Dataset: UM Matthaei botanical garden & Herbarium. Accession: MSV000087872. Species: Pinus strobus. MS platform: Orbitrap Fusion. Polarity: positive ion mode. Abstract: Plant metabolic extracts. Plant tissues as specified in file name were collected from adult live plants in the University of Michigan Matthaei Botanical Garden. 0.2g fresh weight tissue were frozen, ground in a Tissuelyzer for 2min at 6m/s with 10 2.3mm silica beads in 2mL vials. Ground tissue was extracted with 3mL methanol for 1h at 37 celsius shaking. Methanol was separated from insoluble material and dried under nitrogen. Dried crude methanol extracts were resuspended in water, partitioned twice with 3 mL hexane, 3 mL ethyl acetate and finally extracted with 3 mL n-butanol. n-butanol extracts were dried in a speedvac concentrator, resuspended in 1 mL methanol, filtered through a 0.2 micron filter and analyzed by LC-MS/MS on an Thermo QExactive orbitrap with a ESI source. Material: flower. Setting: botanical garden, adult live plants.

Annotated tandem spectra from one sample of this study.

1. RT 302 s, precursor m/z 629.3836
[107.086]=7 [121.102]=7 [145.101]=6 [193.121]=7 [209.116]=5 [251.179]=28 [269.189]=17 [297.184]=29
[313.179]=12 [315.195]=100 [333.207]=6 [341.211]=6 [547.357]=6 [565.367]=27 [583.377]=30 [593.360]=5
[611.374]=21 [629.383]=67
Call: The ion is C40H53O6+.
Peak assignments: m/z 629.383 C40H53O6+ precursor; m/z 611.374 C40H51O5+ (loss of H2O); m/z 593.360 C40H49O4+ (loss of 2 H2O); m/z 583.377 C39H51O4+ (loss of CH2O2); m/z 565.367 C39H49O3+ (loss of CH2O2 + H2O); m/z 547.357 C39H47O2+ (loss of CH6O4); m/z 341.211 C22H29O3+; m/z 333.207 C20H29O4+; m/z 315.195 C20H27O3+; m/z 313.179 C20H25O3+; m/z 297.184 C20H25O2+; m/z 269.189 C19H25O+; m/z 251.179 C19H23+; m/z 145.101 C11H13+; m/z 121.102 C9H13+; m/z 107.086 C8H11+

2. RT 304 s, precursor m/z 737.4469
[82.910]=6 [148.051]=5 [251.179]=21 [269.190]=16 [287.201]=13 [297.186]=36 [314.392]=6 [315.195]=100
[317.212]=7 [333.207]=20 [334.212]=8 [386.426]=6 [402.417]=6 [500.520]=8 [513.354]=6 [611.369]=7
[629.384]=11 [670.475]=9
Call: The ion is C40H65O12+.
Peak assignments: m/z 333.207 C20H29O4+; m/z 317.212 C20H29O3+; m/z 315.195 C20H27O3+; m/z 297.186 C20H25O2+; m/z 287.201 C19H27O2+; m/z 269.190 C19H25O+; m/z 251.179 C19H23+
Structure candidates for C40H64O12 [M+H]+, most likely first: CC1(O)CC23CC(O)C4(O)C5C(OC6C7CCC8C(C)(O)C9C(OC2C1CCC3C5(C)O)C(O)C(C)(C)C9(O)C(O)CC68CC7(C)O)C(O)C4(C)C 12%; CC1(C(O)COC(=O)CC2(C)C3CCC(C)(C4CO4)OC3(C)CCC2C(C)(C)C(=O)O)CCC2C(C)(CCC(C(C)(C)C(=O)O)C2(C)CC(=O)O)O1 (in silico) 3%; none of these 85%

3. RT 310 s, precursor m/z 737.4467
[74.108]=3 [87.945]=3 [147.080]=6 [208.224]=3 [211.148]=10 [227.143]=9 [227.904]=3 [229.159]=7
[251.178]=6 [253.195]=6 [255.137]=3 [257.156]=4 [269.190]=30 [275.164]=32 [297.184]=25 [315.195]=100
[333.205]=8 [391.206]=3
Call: The ion is C40H65O12+.
Peak assignments: m/z 333.205 C20H29O4+; m/z 315.195 C20H27O3+; m/z 297.184 C20H25O2+; m/z 275.164 C17H23O3+; m/z 269.190 C19H25O+; m/z 253.195 C19H25+; m/z 229.159 C16H21O+; m/z 227.143 C16H19O+; m/z 211.148 C16H19+; m/z 147.080 C10H11O+

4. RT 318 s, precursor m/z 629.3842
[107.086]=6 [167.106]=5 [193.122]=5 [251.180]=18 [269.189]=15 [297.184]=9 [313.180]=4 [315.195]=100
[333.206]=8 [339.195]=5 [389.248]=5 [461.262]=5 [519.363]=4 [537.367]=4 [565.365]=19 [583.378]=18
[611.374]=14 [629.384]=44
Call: The ion is C40H53O6+.
Peak assignments: m/z 629.384 C40H53O6+ precursor; m/z 611.374 C40H51O5+ (loss of H2O); m/z 583.378 C39H51O4+ (loss of CH2O2); m/z 519.363 C38H47O+ (loss of C2H6O5); m/z 389.248 C27H33O2+; m/z 339.195 C22H27O3+; m/z 333.206 C20H29O4+; m/z 315.195 C20H27O3+; m/z 297.184 C20H25O2+; m/z 269.189 C19H25O+; m/z 251.180 C19H23+; m/z 193.122 C12H17O2+; m/z 167.106 C10H15O2+; m/z 107.086 C8H11+

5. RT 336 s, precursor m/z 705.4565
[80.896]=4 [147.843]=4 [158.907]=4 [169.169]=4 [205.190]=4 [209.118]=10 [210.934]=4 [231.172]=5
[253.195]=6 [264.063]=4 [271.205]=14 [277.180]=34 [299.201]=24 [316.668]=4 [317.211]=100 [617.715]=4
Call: The ion is C40H65O10+.
Peak assignments: m/z 317.211 C20H29O3+; m/z 299.201 C20H27O2+; m/z 277.180 C17H25O3+; m/z 271.205 C19H27O+; m/z 253.195 C19H25+; m/z 209.118 C12H17O3+

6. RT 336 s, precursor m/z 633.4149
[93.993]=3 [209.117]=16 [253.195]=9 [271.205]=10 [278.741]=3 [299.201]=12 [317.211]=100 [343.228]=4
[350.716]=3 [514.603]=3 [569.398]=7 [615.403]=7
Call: The ion is C40H57O6+. Likely class: Prenol lipids.
Peak assignments: m/z 615.403 C40H55O5+ (loss of H2O); m/z 569.398 C39H53O3+ (loss of CH2O2 + H2O); m/z 343.228 C22H31O3+; m/z 317.211 C20H29O3+; m/z 299.201 C20H27O2+; m/z 271.205 C19H27O+; m/z 253.195 C19H25+; m/z 209.117 C12H17O3+

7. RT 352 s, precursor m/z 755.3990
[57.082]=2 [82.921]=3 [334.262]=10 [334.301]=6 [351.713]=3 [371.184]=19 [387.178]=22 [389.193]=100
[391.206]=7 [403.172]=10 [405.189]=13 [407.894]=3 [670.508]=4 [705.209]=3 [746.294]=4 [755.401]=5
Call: The ion is C40H60NaO12+. This ion alone may not settle the call.
Peak assignments: m/z 755.401 C40H60NaO12+ precursor; m/z 405.189 C20H30NaO7+; m/z 403.172 C20H28NaO7+; m/z 389.193 C20H30NaO6+; m/z 387.178 C20H28NaO6+; m/z 371.184 C20H28NaO5+

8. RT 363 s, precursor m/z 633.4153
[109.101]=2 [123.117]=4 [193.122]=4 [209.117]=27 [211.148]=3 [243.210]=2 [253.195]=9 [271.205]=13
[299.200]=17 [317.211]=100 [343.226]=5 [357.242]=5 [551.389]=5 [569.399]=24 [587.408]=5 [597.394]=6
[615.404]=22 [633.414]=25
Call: The ion is C40H57O6+. Likely class: Prenol lipids.
Peak assignments: m/z 633.414 C40H57O6+ precursor; m/z 615.404 C40H55O5+ (loss of H2O); m/z 597.394 C40H53O4+ (loss of 2 H2O); m/z 587.408 C39H55O4+ (loss of CH2O2); m/z 569.399 C39H53O3+ (loss of CH2O2 + H2O); m/z 551.389 C39H51O2+ (loss of CH6O4); m/z 357.242 C23H33O3+; m/z 343.226 C22H31O3+; m/z 317.211 C20H29O3+; m/z 299.200 C20H27O2+; m/z 271.205 C19H27O+; m/z 253.195 C19H25+; m/z 209.117 C12H17O3+

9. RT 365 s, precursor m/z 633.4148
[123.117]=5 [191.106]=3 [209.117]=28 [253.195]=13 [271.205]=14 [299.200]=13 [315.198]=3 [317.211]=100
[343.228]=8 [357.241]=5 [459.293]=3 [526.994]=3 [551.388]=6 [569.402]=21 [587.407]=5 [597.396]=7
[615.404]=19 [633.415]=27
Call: The ion is C40H57O6+.
Peak assignments: m/z 633.415 C40H57O6+ precursor; m/z 615.404 C40H55O5+ (loss of H2O); m/z 597.396 C40H53O4+ (loss of 2 H2O); m/z 569.402 C39H53O3+ (loss of CH2O2 + H2O); m/z 551.388 C39H51O2+ (loss of CH6O4); m/z 357.241 C23H33O3+; m/z 343.228 C22H31O3+; m/z 317.211 C20H29O3+; m/z 299.200 C20H27O2+; m/z 271.205 C19H27O+; m/z 253.195 C19H25+; m/z 209.117 C12H17O3+; m/z 123.117 C9H15+

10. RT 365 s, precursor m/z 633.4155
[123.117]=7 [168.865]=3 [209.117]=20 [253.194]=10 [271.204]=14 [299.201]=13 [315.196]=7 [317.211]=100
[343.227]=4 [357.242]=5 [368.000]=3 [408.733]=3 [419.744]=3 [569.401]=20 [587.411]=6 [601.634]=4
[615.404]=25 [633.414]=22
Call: The ion is C40H57O6+. Likely class: Prenol lipids.
Peak assignments: m/z 633.414 C40H57O6+ precursor; m/z 615.404 C40H55O5+ (loss of H2O); m/z 587.411 C39H55O4+ (loss of CH2O2); m/z 569.401 C39H53O3+ (loss of CH2O2 + H2O); m/z 357.242 C23H33O3+; m/z 343.227 C22H31O3+; m/z 317.211 C20H29O3+; m/z 315.196 C20H27O3+; m/z 299.201 C20H27O2+; m/z 253.194 C19H25+; m/z 209.117 C12H17O3+; m/z 123.117 C9H15+

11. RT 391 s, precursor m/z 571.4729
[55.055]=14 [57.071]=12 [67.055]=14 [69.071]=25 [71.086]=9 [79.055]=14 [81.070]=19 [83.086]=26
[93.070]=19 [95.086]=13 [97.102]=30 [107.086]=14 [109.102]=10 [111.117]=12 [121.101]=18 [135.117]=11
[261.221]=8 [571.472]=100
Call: The ion is C37H63O4+. Likely class: Glycerolipids.
Peak assignments: m/z 571.472 C37H63O4+ precursor; m/z 261.221 C18H29O+; m/z 135.117 C10H15+; m/z 121.101 C9H13+; m/z 111.117 C8H15+; m/z 109.102 C8H13+; m/z 107.086 C8H11+; m/z 97.102 C7H13+; m/z 95.086 C7H11+; m/z 93.070 C7H9+; m/z 83.086 C6H11+; m/z 81.070 C6H9+; m/z 79.055 C6H7+; m/z 71.086 C5H11+; m/z 69.071 C5H9+; m/z 67.055 C5H7+; m/z 57.071 C4H9+; m/z 55.055 C4H7+

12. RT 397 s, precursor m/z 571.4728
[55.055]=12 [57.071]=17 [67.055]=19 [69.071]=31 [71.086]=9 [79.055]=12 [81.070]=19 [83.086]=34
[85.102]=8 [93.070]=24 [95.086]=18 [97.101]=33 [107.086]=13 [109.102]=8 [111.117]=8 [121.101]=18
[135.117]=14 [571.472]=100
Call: The ion is C37H63O4+. Likely class: Glycerolipids.
Peak assignments: m/z 571.472 C37H63O4+ precursor; m/z 135.117 C10H15+; m/z 121.101 C9H13+; m/z 111.117 C8H15+; m/z 109.102 C8H13+; m/z 107.086 C8H11+; m/z 97.101 C7H13+; m/z 95.086 C7H11+; m/z 93.070 C7H9+; m/z 85.102 C6H13+; m/z 83.086 C6H11+; m/z 81.070 C6H9+; m/z 79.055 C6H7+; m/z 71.086 C5H11+; m/z 69.071 C5H9+; m/z 67.055 C5H7+; m/z 57.071 C4H9+; m/z 55.055 C4H7+
